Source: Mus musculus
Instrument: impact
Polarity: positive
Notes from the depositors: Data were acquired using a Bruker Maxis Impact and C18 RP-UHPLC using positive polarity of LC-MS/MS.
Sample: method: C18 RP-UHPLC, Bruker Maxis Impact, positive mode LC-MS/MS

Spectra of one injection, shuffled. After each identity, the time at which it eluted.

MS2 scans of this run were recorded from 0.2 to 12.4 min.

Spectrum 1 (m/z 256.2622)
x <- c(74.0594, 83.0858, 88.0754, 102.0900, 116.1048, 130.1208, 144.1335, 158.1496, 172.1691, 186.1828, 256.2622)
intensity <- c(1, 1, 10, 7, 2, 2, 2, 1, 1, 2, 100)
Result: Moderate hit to Palmitamide, CCCCCCCCCCCCCCCC(N)=O; C16H33NO as [M+H]+. The formula is firmer than the structure. Chain isomers are possible. Class: Fatty Acyls. RT = 7.8 min.
Annotated peaks: m/z 74.0594 C3H8NO+; m/z 83.0858 C6H11+; m/z 88.0754 C4H10NO+; m/z 102.0900 C5H12NO+; m/z 116.1048 C6H14NO+; m/z 130.1208 C7H16NO+; m/z 172.1691 C10H22NO+ (C6H12 lost); m/z 186.1828 C11H24NO+ (C5H10 lost); m/z 256.2622 C16H34NO+ precursor

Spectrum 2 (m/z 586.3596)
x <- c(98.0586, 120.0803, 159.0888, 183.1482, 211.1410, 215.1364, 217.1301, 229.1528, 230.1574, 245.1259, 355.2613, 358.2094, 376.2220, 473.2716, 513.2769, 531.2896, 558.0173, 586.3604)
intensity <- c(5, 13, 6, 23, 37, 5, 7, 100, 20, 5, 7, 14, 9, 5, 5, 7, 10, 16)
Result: Ion C31H48N5O6+, likely [M+H]+ of C31H47N5O6; structure open. Class: Polypeptides. Estimated probability 0.96. RT = 4.2 min.
Annotated peaks: m/z 98.0586 C5H8NO+; m/z 183.1482 C10H19N2O+; m/z 215.1364 C10H19N2O3+; m/z 229.1528 C11H21N2O3+; m/z 245.1259 C14H17N2O2+; m/z 355.2613 C24H35O2+; m/z 358.2094 C20H28N3O3+; m/z 473.2716 C25H37N4O5+; m/z 586.3604 C31H48N5O6+ precursor

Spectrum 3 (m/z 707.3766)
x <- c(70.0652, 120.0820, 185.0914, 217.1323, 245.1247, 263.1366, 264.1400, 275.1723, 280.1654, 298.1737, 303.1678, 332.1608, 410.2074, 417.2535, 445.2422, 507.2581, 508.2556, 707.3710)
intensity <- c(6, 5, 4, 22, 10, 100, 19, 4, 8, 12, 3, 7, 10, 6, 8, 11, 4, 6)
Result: Ion C37H51N6O8+, likely [M+H]+ of C37H50N6O8; structure open. Estimated probability 0.99. RT = 4.3 min.
Annotated peaks: m/z 70.0652 C4H8N+; m/z 185.0914 C8H13N2O3+; m/z 217.1323 C13H17N2O+; m/z 263.1366 C14H19N2O3+; m/z 275.1723 C16H23N2O2+; m/z 298.1737 C14H24N3O4+; m/z 332.1608 C22H22NO2+; m/z 410.2074 C28H28NO2+; m/z 507.2581 C28H35N4O5+; m/z 707.3710 C37H51N6O8+ precursor
Ranked candidates for C37H50N6O8 [M+H]+: 0.17 CCC(C)C(N)C(=O)NC(CO)C(=O)N1CCCC1C(=O)NC(Cc1ccccc1)C(=O)N1CCCC1C(=O)NC(Cc1ccccc1)C(=O)O (in silico); 0.05 CC(C)CC(N)C(=O)NC(CO)C(=O)N1CCCC1C(=O)NC(Cc1ccccc1)C(=O)N1CCCC1C(=O)NC(Cc1ccccc1)C(=O)O (in silico); 0.78 none of these

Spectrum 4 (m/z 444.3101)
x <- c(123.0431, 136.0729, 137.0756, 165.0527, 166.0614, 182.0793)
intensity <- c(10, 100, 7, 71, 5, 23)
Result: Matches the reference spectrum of FA 18:2 amide of tyrosine: C27H41NO4, ion [M+H]+. (N-acyl amide). RT = 7.3 min.
Annotated peaks: m/z 123.0431 C7H7O2+; m/z 165.0527 C9H9O3+; m/z 182.0793 C9H12NO3+

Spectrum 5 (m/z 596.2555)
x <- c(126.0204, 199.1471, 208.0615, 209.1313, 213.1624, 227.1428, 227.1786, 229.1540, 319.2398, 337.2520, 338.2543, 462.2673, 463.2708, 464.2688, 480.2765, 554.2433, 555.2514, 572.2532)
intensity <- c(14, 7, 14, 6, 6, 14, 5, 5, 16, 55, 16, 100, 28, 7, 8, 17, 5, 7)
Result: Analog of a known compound (CC(CCC(=O)O)C1CCC2C3C(O)CC4CC(OS(=O)(=O)O)CCC4(C)C3CC(O)C12C); mass difference +107.0041, +C2H5NO2S. So [M+H]+ of C26H45NO10S2. Treat the relationship as a lead only. RT = 3.9 min.
Annotated peaks: m/z 199.1471 C15H19+; m/z 209.1313 C16H17+; m/z 213.1624 C16H21+; m/z 227.1786 C17H23+; m/z 319.2398 C24H31+

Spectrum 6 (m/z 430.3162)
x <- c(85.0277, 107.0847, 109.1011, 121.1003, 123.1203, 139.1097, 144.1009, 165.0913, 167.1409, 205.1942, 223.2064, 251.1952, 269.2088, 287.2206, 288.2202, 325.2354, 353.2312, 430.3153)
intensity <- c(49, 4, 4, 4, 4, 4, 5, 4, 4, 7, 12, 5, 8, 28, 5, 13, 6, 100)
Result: acylcarnitine; CAR 16:1;O2; C23H43NO6; [M+H]+. RT = 5.2 min.
Annotated peaks: m/z 85.0277 C4H5O2+; m/z 107.0847 C8H11+; m/z 109.1011 C8H13+; m/z 121.1003 C9H13+; m/z 139.1097 C9H15O+; m/z 144.1009 C7H14NO2+; m/z 167.1409 C11H19O+; m/z 205.1942 C15H25+; m/z 269.2088 C16H29O3+; m/z 287.2206 C16H31O4+; m/z 325.2354 C19H33O4+; m/z 353.2312 C20H33O5+ (C3H11NO lost); m/z 430.3153 C23H44NO6+ precursor
